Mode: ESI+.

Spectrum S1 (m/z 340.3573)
85.104|0.014 88.076|0.122 [C4H10NO+] 338.342|0.035 340.357|1.000 [C22H46NO+ precursor]
Annotation: Likely formula C22H45NO ([M+H]+, ion C22H46NO+). Estimated probability 0.99. Retention time: 601 s.
Chance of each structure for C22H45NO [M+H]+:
0.06 N-octadecylbutanamide, CCCCCCCCCCCCCCCCCCNC(=O)CCC
0.04 2-methyl-N-octadecylpropanamide, CCCCCCCCCCCCCCCCCCNC(=O)C(C)C
0.03 4-octadecylmorpholine, CCCCCCCCCCCCCCCCCCN1CCOCC1
0.87 none of these

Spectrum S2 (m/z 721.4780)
148.998|1.000 [C2H7NaO4P+] 150.002|0.047 443.251|0.068 [C21H41NaO6P+] 461.262|0.068 [C21H43NaO7P+] 465.237|0.111 [C23H39NaO6P+] 573.492|0.348 [C37H65O4+] 574.490|0.140 575.502|0.126 595.469|0.773 596.474|0.424 597.481|0.186 598.472|0.043 599.498|0.088 [C37H68NaO4+] 600.501|0.043 613.481|0.057 621.485|0.048 721.476|0.989 [C39H71NaO8P+ precursor]
Annotation: Likely formula C39H71O8P ([M+Na]+, ion C39H71NaO8P+). Likely class: Glycerophospholipids. Estimated probability 0.98. Retention time: 662 s.
Chance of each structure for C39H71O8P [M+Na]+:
0.30 CCC=CCC=CCC=CCCCCCCCC(=O)OC(COC(=O)CCCCCCCCCCCCCCC)COP(=O)(O)OCC
0.06 CCC=CCC=CCC=CCCCCCCCC(=O)OCC(COP(=O)(O)OCC)OC(=O)CCCCCCCCCCCCCCC (in silico)
0.05 CCCCC=CCCCCCCCC(=O)OCC(COP(=O)(O)OCC)OC(=O)CCCCCCCCCC=CCC=CCCCCC
0.59 none of these

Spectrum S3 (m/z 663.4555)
363.169|0.033 383.138|0.040 [C22H24O4P+] 439.203|0.280 [C26H32O4P+] 440.204|0.062 495.267|1.000 [C30H40O4P+] 496.270|0.317 497.276|0.039 551.329|0.733 [C34H48O4P+] 552.333|0.270 553.336|0.045 607.391|0.477 [C38H56O4P+ loss of C4H8] 608.394|0.170 609.403|0.039 [C38H58O4P+ loss of C4H6] 663.453|0.201 [C42H64O4P+ precursor]
Annotation: Level 2: Tris(2,4-di-tert-butylphenyl)phosphate | C42H63O4P | [M+H]+ | CC(C)(C)c1ccc(OP(=O)(Oc2ccc(C(C)(C)C)cc2C(C)(C)C)Oc2ccc(C(C)(C)C)cc2C(C)(C)C)c(C(C)(C)C)c1. Retention time: 709 s.

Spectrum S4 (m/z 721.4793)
95.090|0.034 120.969|0.039 121.101|0.054 [C9H13+] 135.118|0.037 148.997|1.000 [C2H7NaO4P+] 149.131|0.038 167.009|0.128 [C2H9NaO5P+] 263.236|0.045 337.278|0.057 443.258|0.071 [C23H40O6P+] 465.242|0.094 466.245|0.042 549.482|0.049 573.487|0.380 574.489|0.154 575.495|0.065 595.395|0.038 595.470|0.658 596.472|0.223 597.483|0.122 [C37H66NaO4+] 598.486|0.066 599.501|0.242 [C37H68NaO4+] 600.511|0.082 607.432|0.071 613.484|0.038 718.823|0.039 719.460|0.043 721.478|0.885 [C39H71NaO8P+ precursor]
Annotation: Likely formula C39H71O8P ([M+Na]+, ion C39H71NaO8P+). Estimated probability 0.97. Retention time: 631 s.
Chance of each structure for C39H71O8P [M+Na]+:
0.30 CCC=CCC=CCC=CCCCCCCCC(=O)OC(COC(=O)CCCCCCCCCCCCCCC)COP(=O)(O)OCC
0.06 CCC=CCC=CCC=CCCCCCCCC(=O)OCC(COP(=O)(O)OCC)OC(=O)CCCCCCCCCCCCCCC (in silico)
0.05 CCCCC=CCCCCCCCC(=O)OCC(COP(=O)(O)OCC)OC(=O)CCCCCCCCCC=CCC=CCCCCC
0.59 none of these

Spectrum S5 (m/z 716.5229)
95.086|0.048 [C7H11+] 107.085|0.054 [C8H11+] 109.100|0.051 [C8H13+] 119.086|0.046 [C9H11+] 121.100|0.054 133.096|0.042 148.998|0.463 239.235|0.116 [C16H31O+] 261.220|0.080 [C18H29O+] 264.267|0.067 [C18H34N+] 272.255|0.070 282.279|0.136 [C18H36NO+] 313.273|0.100 [C19H37O3+] 335.259|0.045 [C21H35O3+] 443.255|0.064 [C23H40O6P+] 465.236|0.042 536.504|0.540 [C34H66NO3+] 537.507|0.338 [C38H65O+] 538.510|0.111 554.514|0.111 [C34H68NO4+] 555.517|0.065 [C38H67O2+] 573.486|1.000 [C37H65O4+] 574.492|0.329 575.506|0.319 [C37H67O4+] 576.504|0.163 577.522|0.046 [C37H69O4+] 579.415|0.055 595.473|0.317
Annotation: PE 34:2, C39H74NO8P, [M+H]+; phosphatidylethanolamine by its class-specific fragments. Only the total of carbons and double bonds is known. Retention time: 608 s.

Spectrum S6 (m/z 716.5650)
148.996|0.078 264.269|0.101 [C18H34N+] 272.257|0.113 [C16H34NO2+] 282.279|0.207 [C18H36NO+] 300.285|0.042 518.494|0.069 [C34H64NO2+] 519.500|0.032 536.505|1.000 [C34H66NO3+] 537.508|0.374 538.513|0.056 554.515|0.226 [C34H68NO4+] 555.514|0.107 [C38H67O2+] 573.487|0.186 [C37H65O4+] 574.494|0.083 575.500|0.080 [C37H67O4+] 576.510|0.034 595.471|0.082
Annotation: Likely formula C40H77NO9 ([M+H]+, ion C40H78NO9+). Estimated probability 0.97. Retention time: 609 s.

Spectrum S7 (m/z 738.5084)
95.087|0.061 109.101|0.038 121.099|0.042 123.117|0.035 133.099|0.033 135.116|0.042 [C10H15+] 147.127|0.034 184.072|0.286 [C5H15NO4P+] 261.225|0.040 263.238|0.035 304.265|0.050 [C20H34NO+] 306.278|0.036 335.254|0.047 337.269|0.061 597.487|1.000 [C39H65O4+] 598.493|0.477 599.501|0.212 [C39H67O4+] 600.513|0.041 601.520|0.034
Annotation: Ion formula C41H73NO8P+; adduct and structure open. Estimated probability 1.00. Retention time: 607 s.

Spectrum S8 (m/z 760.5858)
184.073|1.000 [C5H15NO4P+] 185.075|0.046 575.503|0.044 [C37H67O4+] 757.515|0.093 758.021|0.106 758.522|0.041 760.587|0.102 [C42H83NO8P+ precursor]
Annotation: Fragments are those of a phosphatidylcholine. Mass fits PC 34:1, C42H82NO8P, as [M+H]+. Retention time: 596 s.

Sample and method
Source given for the study: food metagenome
Instrument: maXis
Run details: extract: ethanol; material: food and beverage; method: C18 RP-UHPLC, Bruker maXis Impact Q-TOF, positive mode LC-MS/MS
Dataset: Global Foodomics dataset 3500
Repository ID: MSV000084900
